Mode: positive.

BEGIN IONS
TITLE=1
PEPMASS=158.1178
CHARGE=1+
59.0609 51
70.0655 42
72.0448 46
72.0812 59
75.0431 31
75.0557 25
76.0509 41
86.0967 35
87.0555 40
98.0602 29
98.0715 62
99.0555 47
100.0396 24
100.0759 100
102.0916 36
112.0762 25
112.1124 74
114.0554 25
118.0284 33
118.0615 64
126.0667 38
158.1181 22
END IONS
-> Ion C8H16NO2+, likely [M+H]+ of C8H15NO2; structure open. Retention time: 434 s.
Peak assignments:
70.0655 C4H8N+ (loss of C4H8O2)
72.0448 C3H6NO+ (loss of C5H10O)
72.0812 C4H10N+ (loss of C4H6O2)
86.0967 C5H12N+ (loss of C3H4O2)
98.0602 C5H8NO+ (loss of C3H8O)
100.0396 C4H6NO2+ (loss of C4H10)
100.0759 C5H10NO+ (loss of C3H6O)
102.0916 C5H12NO+ (loss of C3H4O)
112.0762 C6H10NO+ (loss of C2H6O)
112.1124 C7H14N+ (loss of CH2O2)
114.0554 C5H8NO2+ (loss of C3H8)
158.1181 C8H16NO2+ (precursor)

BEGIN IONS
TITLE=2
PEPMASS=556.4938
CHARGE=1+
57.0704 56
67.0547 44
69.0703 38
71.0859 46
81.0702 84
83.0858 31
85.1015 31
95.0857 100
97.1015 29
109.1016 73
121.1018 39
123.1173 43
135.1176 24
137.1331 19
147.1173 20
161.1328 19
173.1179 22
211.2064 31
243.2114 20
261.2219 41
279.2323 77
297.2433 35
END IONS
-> Ion C33H66NO5+, likely [M+NH4]+ of C33H62O5; structure open. Retention time: 414 s.
Peak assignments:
57.0704 C4H9+
67.0547 C5H7+
69.0703 C5H9+
71.0859 C5H11+
81.0702 C6H9+
83.0858 C6H11+
85.1015 C6H13+
95.0857 C7H11+
97.1015 C7H13+
109.1016 C8H13+
123.1173 C9H15+
137.1331 C10H17+
147.1173 C11H15+
161.1328 C12H17+
173.1179 C9H17O3+
211.2064 C14H27O+
243.2114 C18H27+
261.2219 C18H29O+
279.2323 C18H31O2+
297.2433 C18H33O3+

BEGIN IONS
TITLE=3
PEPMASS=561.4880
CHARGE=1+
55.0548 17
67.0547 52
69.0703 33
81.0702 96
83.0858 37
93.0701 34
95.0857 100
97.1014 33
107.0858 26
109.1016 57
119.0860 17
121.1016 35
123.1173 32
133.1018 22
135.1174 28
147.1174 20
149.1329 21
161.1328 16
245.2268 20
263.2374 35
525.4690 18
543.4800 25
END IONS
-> Ion formula C36H65O4+; adduct and structure open. Retention time: 380 s.
Peak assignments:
55.0548 C4H7+
67.0547 C5H7+
69.0703 C5H9+
81.0702 C6H9+
83.0858 C6H11+
93.0701 C7H9+
95.0857 C7H11+
97.1014 C7H13+
107.0858 C8H11+
109.1016 C8H13+
119.0860 C9H11+
123.1173 C9H15+
133.1018 C10H13+
147.1174 C11H15+
149.1329 C11H17+
161.1328 C12H17+
245.2268 C18H29+
263.2374 C18H31O+
525.4690 C36H61O2+ (loss of 2 H2O)
543.4800 C36H63O3+ (loss of H2O)

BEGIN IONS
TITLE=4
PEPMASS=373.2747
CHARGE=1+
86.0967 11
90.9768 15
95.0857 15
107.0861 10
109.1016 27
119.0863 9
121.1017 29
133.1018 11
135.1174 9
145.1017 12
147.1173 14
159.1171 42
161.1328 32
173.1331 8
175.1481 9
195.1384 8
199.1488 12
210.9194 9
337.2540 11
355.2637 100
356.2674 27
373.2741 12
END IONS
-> The ion is best explained as C24H37O3+. Retention time: 510 s.
Peak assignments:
95.0857 C7H11+
107.0861 C8H11+
109.1016 C8H13+
119.0863 C9H11+
133.1018 C10H13+
145.1017 C11H13+
147.1173 C11H15+
159.1171 C12H15+
161.1328 C12H17+
173.1331 C13H17+
175.1481 C13H19+ (loss of C11H18O3)
195.1384 C12H19O2+ (loss of C12H18O)
199.1488 C15H19+ (loss of C9H18O3)
337.2540 C24H33O+ (loss of 2 H2O)
355.2637 C24H35O2+ (loss of H2O)
373.2741 C24H37O3+ (precursor)

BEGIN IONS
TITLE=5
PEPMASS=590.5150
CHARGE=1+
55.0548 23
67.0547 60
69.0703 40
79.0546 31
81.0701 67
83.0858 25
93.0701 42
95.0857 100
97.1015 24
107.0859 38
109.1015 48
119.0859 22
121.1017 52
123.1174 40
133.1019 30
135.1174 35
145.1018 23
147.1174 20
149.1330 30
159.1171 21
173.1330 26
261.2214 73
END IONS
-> Ion C37H68NO4+, likely [M+NH4]+ of C37H64O4; structure open. Retention time: 458 s.
Peak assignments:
55.0548 C4H7+
67.0547 C5H7+
69.0703 C5H9+
79.0546 C6H7+
81.0701 C6H9+
83.0858 C6H11+
93.0701 C7H9+
95.0857 C7H11+
97.1015 C7H13+
107.0859 C8H11+
109.1015 C8H13+
119.0859 C9H11+
123.1174 C9H15+
133.1019 C10H13+
145.1018 C11H13+
147.1174 C11H15+
149.1330 C11H17+
159.1171 C12H15+
173.1330 C13H17+
261.2214 C18H29O+

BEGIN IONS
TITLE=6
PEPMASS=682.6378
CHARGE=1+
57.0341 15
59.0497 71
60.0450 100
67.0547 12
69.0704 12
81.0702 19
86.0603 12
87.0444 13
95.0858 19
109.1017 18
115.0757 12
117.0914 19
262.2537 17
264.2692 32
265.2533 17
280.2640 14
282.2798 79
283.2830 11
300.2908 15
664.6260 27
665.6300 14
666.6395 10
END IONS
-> Ion C42H84NO5+, likely [M+H]+ of C42H83NO5; structure open. Class: Sphingolipids. Retention time: 385 s.
Peak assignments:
57.0341 C3H5O+
59.0497 C3H7O+
60.0450 C2H6NO+
67.0547 C5H7+
69.0704 C5H9+
81.0702 C6H9+
86.0603 C4H8NO+
87.0444 C4H7O2+
95.0858 C7H11+
109.1017 C8H13+
115.0757 C6H11O2+
117.0914 C6H13O2+
262.2537 C18H32N+
264.2692 C18H34N+
265.2533 C18H33O+
280.2640 C18H34NO+
282.2798 C18H36NO+
300.2908 C18H38NO2+
664.6260 C42H82NO4+ (loss of H2O)

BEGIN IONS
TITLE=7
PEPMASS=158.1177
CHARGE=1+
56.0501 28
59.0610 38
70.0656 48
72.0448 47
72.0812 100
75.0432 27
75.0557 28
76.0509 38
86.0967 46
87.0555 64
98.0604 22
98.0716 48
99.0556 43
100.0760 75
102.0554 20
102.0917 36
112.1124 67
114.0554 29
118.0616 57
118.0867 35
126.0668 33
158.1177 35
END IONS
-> Ion C8H16NO2+, likely [M+H]+ of C8H15NO2; structure open. Retention time: 385 s.
Peak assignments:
56.0501 C3H6N+ (loss of C5H10O2)
70.0656 C4H8N+ (loss of C4H8O2)
72.0448 C3H6NO+ (loss of C5H10O)
72.0812 C4H10N+ (loss of C4H6O2)
86.0967 C5H12N+ (loss of C3H4O2)
98.0604 C5H8NO+ (loss of C3H8O)
100.0760 C5H10NO+ (loss of C3H6O)
102.0554 C4H8NO2+ (loss of C4H8)
102.0917 C5H12NO+ (loss of C3H4O)
112.1124 C7H14N+ (loss of CH2O2)
114.0554 C5H8NO2+ (loss of C3H8)
118.0867 C5H12NO2+ (loss of C3H4)
158.1177 C8H16NO2+ (precursor)

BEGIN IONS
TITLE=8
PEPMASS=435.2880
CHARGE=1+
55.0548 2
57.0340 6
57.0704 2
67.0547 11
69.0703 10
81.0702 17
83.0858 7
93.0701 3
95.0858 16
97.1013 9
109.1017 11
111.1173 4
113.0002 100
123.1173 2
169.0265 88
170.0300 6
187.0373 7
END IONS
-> Ion C22H44O6P+, likely [M+H]+ of C22H43O6P; structure open. Retention time: 451 s.
Peak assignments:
57.0340 C3H5O+
67.0547 C5H7+
69.0703 C5H9+
81.0702 C6H9+
83.0858 C6H11+
95.0858 C7H11+
97.1013 C7H13+
109.1017 C8H13+
111.1173 C8H15+
113.0002 CH6O4P+
169.0265 C4H10O5P+
187.0373 C4H12O6P+
Structure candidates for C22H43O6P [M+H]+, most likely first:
CCCCCCCCC=CCCCCCCC=COCC(O)COP(=O)(O)OC (in silico) (15%)
none of these (85%)

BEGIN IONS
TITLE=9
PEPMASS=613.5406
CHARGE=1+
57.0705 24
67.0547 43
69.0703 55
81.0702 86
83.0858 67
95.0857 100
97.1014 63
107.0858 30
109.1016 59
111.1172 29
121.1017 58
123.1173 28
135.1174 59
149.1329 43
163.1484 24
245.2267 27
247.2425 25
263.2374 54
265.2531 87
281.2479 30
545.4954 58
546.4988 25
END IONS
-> Tentative composition C37H73O6+. Retention time: 381 s.
Peak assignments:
57.0705 C4H9+
67.0547 C5H7+
69.0703 C5H9+
81.0702 C6H9+
83.0858 C6H11+
95.0857 C7H11+
97.1014 C7H13+
107.0858 C8H11+
109.1016 C8H13+
111.1172 C8H15+
123.1173 C9H15+
149.1329 C11H17+
163.1484 C12H19+
245.2267 C18H29+
247.2425 C18H31+
263.2374 C18H31O+
265.2531 C18H33O+
281.2479 C18H33O2+
545.4954 C36H65O3+ (loss of CH8O3)
Structure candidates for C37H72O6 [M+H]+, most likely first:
CCCCCCCCCCCCCCCC(=O)OC(CCCCCCCCCCC)CCCCCC(=O)OCC(O)CO (7%)
CCCCCCCCCCCCCCCC(=O)OC(CCCCCCCCC)CCCCCCCC(=O)OCC(O)CO (7%)
12-hydroxyoctadecanoyloxymethyl 12-hydroxyoctadecanoate, CCCCCCC(O)CCCCCCCCCCC(=O)OCOC(=O)CCCCCCCCCCC(O)CCCCCC (4%)
CCCCCCCCCCCCCCCC(=O)OC(CCCCCCCCCCCCC)CCCC(=O)OCC(O)CO (4%)
none of these (78%)

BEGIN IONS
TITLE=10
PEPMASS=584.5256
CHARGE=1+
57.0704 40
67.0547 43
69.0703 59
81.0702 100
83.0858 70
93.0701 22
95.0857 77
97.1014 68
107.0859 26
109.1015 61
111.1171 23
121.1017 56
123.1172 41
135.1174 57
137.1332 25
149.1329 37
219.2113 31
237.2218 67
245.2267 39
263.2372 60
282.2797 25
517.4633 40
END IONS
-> Ion formula C35H70NO5+; adduct and structure open. Retention time: 405 s.
Peak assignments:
57.0704 C4H9+
67.0547 C5H7+
69.0703 C5H9+
81.0702 C6H9+
83.0858 C6H11+
93.0701 C7H9+
95.0857 C7H11+
97.1014 C7H13+
107.0859 C8H11+
109.1015 C8H13+
111.1171 C8H15+
123.1172 C9H15+
137.1332 C10H17+
149.1329 C11H17+
219.2113 C16H27+
237.2218 C16H29O+
245.2267 C18H29+
263.2372 C18H31O+
282.2797 C18H36NO+
517.4633 C34H61O3+ (loss of CH9NO2)

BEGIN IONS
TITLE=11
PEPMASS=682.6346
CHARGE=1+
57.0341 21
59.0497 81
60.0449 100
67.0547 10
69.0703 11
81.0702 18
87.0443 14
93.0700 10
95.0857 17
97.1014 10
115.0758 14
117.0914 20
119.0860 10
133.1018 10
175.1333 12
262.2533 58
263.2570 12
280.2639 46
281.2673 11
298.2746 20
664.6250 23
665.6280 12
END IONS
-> Ion C42H84NO5+, likely [M+H]+ of C42H83NO5; structure open. Retention time: 442 s.
Peak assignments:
57.0341 C3H5O+
59.0497 C3H7O+
60.0449 C2H6NO+
67.0547 C5H7+
69.0703 C5H9+
81.0702 C6H9+
87.0443 C4H7O2+
93.0700 C7H9+
95.0857 C7H11+
97.1014 C7H13+
115.0758 C6H11O2+
117.0914 C6H13O2+
119.0860 C9H11+
133.1018 C10H13+
175.1333 C9H19O3+
262.2533 C18H32N+
280.2639 C18H34NO+
298.2746 C18H36NO2+
664.6250 C42H82NO4+ (loss of H2O)

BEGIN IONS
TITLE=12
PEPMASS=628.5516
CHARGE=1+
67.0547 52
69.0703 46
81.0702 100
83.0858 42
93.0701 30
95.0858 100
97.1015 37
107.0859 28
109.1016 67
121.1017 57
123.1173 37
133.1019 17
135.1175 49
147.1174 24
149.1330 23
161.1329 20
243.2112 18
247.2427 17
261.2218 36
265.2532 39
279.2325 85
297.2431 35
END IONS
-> Ion C37H74NO6+, likely [M+NH4]+ of C37H70O6; structure open. Retention time: 384 s.
Peak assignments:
67.0547 C5H7+
69.0703 C5H9+
81.0702 C6H9+
83.0858 C6H11+
93.0701 C7H9+
95.0858 C7H11+
97.1015 C7H13+
107.0859 C8H11+
109.1016 C8H13+
123.1173 C9H15+
133.1019 C10H13+
147.1174 C11H15+
149.1330 C11H17+
161.1329 C12H17+
243.2112 C18H27+
247.2427 C18H31+
261.2218 C18H29O+
265.2532 C18H33O+
279.2325 C18H31O2+
297.2431 C18H33O3+

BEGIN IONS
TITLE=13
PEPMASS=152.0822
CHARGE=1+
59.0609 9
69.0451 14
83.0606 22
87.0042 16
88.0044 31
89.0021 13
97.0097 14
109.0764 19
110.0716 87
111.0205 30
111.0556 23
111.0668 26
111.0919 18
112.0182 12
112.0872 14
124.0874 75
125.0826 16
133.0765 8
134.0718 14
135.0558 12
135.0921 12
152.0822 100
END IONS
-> Ion formula C7H10N3O+; adduct and structure open. Retention time: 461 s.
Peak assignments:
59.0609 C2H7N2+ (loss of C5H3NO)
69.0451 C3H5N2+ (loss of C4H5NO)
83.0606 C4H7N2+ (loss of C3H3NO)
109.0764 C6H9N2+ (loss of HNCO)
110.0716 C5H8N3+ (loss of C2H2O)
111.0556 C5H7N2O+ (loss of C2H3N)
124.0874 C6H10N3+ (loss of CO)
134.0718 C7H8N3+ (loss of H2O)
135.0558 C7H7N2O+ (loss of NH3)
152.0822 C7H10N3O+ (precursor)

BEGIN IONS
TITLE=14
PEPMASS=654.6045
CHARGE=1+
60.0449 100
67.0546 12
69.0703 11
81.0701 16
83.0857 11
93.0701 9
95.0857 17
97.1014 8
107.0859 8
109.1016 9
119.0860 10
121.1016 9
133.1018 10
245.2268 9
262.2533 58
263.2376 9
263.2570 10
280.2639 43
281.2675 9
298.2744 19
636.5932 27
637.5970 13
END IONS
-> Ion C40H80NO5+, likely [M+H]+ of C40H79NO5; structure open. Class: Sphingolipids. Retention time: 433 s.
Peak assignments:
60.0449 C2H6NO+
67.0546 C5H7+
69.0703 C5H9+
81.0701 C6H9+
83.0857 C6H11+
93.0701 C7H9+
95.0857 C7H11+
97.1014 C7H13+
107.0859 C8H11+
109.1016 C8H13+
119.0860 C9H11+
133.1018 C10H13+
245.2268 C18H29+
262.2533 C18H32N+
263.2376 C18H31O+
280.2639 C18H34NO+
298.2744 C18H36NO2+
636.5932 C40H78NO4+ (loss of H2O)

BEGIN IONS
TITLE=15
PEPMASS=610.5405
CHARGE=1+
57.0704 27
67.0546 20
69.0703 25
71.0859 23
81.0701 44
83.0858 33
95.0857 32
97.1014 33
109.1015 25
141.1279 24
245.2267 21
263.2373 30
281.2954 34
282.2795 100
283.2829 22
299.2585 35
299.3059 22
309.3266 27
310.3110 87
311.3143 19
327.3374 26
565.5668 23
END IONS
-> Ion formula C37H72NO5+; adduct and structure open. Retention time: 430 s.
Peak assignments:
57.0704 C4H9+
67.0546 C5H7+
69.0703 C5H9+
71.0859 C5H11+
81.0701 C6H9+
83.0858 C6H11+
95.0857 C7H11+
97.1014 C7H13+
109.1015 C8H13+
141.1279 C9H17O+
245.2267 C18H29+
263.2373 C18H31O+
282.2795 C18H36NO+
299.2585 C18H35O3+
310.3110 C20H40NO+

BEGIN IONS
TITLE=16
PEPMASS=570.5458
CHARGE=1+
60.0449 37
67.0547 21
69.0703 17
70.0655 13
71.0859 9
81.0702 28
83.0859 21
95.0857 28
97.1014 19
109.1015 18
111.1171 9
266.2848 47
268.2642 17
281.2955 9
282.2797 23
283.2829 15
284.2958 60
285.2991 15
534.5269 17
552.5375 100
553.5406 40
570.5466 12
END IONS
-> Lipid Cer 35:0;O3 (C35H71NO4, [M+H]+); chains and positions are not fixed. Retention time: 450 s.
Peak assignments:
60.0449 C2H6NO+
67.0547 C5H7+
69.0703 C5H9+
70.0655 C4H8N+
71.0859 C5H11+
81.0702 C6H9+
83.0859 C6H11+
95.0857 C7H11+
97.1014 C7H13+
109.1015 C8H13+
111.1171 C8H15+
266.2848 C18H36N+
268.2642 C17H34NO+
282.2797 C18H36NO+
284.2958 C18H38NO+
534.5269 C35H68NO2+ (loss of 2 H2O)
552.5375 C35H70NO3+ (loss of H2O)
570.5466 C35H72NO4+ (precursor)

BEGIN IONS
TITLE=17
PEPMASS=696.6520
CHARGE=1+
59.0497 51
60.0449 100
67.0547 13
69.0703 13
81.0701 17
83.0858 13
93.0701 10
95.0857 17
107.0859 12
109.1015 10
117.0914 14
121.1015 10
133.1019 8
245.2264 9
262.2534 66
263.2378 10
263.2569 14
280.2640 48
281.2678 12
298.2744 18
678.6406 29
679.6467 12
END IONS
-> Ion formula C43H86NO5+; adduct and structure open. Class: Sphingolipids. Retention time: 418 s.
Peak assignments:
59.0497 C3H7O+
60.0449 C2H6NO+
67.0547 C5H7+
69.0703 C5H9+
81.0701 C6H9+
83.0858 C6H11+
93.0701 C7H9+
95.0857 C7H11+
107.0859 C8H11+
109.1015 C8H13+
117.0914 C6H13O2+
133.1019 C10H13+
245.2264 C18H29+
262.2534 C18H32N+
263.2378 C18H31O+
280.2640 C18H34NO+
298.2744 C18H36NO2+
678.6406 C43H84NO4+ (loss of H2O)

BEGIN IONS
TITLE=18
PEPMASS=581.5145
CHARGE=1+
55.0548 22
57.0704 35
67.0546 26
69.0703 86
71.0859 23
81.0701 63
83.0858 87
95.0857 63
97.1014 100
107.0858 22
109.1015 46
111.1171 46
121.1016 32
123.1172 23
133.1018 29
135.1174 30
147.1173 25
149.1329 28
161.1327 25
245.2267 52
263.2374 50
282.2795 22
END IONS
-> Tentative composition C36H69O5+. Retention time: 401 s.
Peak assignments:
55.0548 C4H7+
57.0704 C4H9+
67.0546 C5H7+
69.0703 C5H9+
71.0859 C5H11+
81.0701 C6H9+
83.0858 C6H11+
95.0857 C7H11+
97.1014 C7H13+
107.0858 C8H11+
109.1015 C8H13+
111.1171 C8H15+
123.1172 C9H15+
133.1018 C10H13+
147.1173 C11H15+
149.1329 C11H17+
161.1327 C12H17+
245.2267 C18H29+
263.2374 C18H31O+

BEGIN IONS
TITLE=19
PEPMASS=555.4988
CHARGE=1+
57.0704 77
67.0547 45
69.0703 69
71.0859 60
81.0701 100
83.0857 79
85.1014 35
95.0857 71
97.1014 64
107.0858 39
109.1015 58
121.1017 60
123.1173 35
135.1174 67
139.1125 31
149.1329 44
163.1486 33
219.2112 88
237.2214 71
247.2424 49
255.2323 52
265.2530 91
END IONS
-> Ion C34H67O5+, likely [M+H]+ of C34H66O5; structure open. Retention time: 394 s.
Peak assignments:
57.0704 C4H9+
67.0547 C5H7+
69.0703 C5H9+
71.0859 C5H11+
81.0701 C6H9+
83.0857 C6H11+
85.1014 C6H13+
95.0857 C7H11+
97.1014 C7H13+
107.0858 C8H11+
109.1015 C8H13+
123.1173 C9H15+
139.1125 C9H15O+
149.1329 C11H17+
163.1486 C12H19+
219.2112 C16H27+
237.2214 C16H29O+
247.2424 C18H31+
255.2323 C16H31O2+
265.2530 C18H33O+

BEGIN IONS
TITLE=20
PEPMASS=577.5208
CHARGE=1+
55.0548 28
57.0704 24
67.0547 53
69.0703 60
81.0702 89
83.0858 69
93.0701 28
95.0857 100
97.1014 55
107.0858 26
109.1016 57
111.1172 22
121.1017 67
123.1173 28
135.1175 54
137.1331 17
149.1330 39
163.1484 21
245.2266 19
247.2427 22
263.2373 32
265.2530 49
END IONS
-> Ion formula C37H69O4+; adduct and structure open. Class: Fatty Acyls. Retention time: 438 s.
Peak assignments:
55.0548 C4H7+
57.0704 C4H9+
67.0547 C5H7+
69.0703 C5H9+
81.0702 C6H9+
83.0858 C6H11+
93.0701 C7H9+
95.0857 C7H11+
97.1014 C7H13+
107.0858 C8H11+
109.1016 C8H13+
111.1172 C8H15+
123.1173 C9H15+
137.1331 C10H17+
149.1330 C11H17+
163.1484 C12H19+
245.2266 C18H29+
247.2427 C18H31+
263.2373 C18H31O+
265.2530 C18H33O+

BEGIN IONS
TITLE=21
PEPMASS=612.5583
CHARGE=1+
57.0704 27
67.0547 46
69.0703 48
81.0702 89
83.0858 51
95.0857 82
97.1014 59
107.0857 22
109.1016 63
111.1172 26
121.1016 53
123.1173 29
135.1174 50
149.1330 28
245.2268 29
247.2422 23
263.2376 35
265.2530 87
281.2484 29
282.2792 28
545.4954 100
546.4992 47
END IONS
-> Ion formula C37H74NO5+; adduct and structure open. Retention time: 396 s.
Peak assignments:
57.0704 C4H9+
67.0547 C5H7+
69.0703 C5H9+
81.0702 C6H9+
83.0858 C6H11+
95.0857 C7H11+
97.1014 C7H13+
107.0857 C8H11+
109.1016 C8H13+
111.1172 C8H15+
123.1173 C9H15+
149.1330 C11H17+
245.2268 C18H29+
247.2422 C18H31+
263.2376 C18H31O+
265.2530 C18H33O+
281.2484 C18H33O2+
282.2792 C18H36NO+
545.4954 C36H65O3+ (loss of CH9NO2)

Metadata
Organism: Mus musculus
Acquired on: Q-Exactive
Preparation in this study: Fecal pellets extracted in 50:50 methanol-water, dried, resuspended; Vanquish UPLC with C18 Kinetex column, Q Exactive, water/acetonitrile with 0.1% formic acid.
Material: feces
Project: assorted dataset
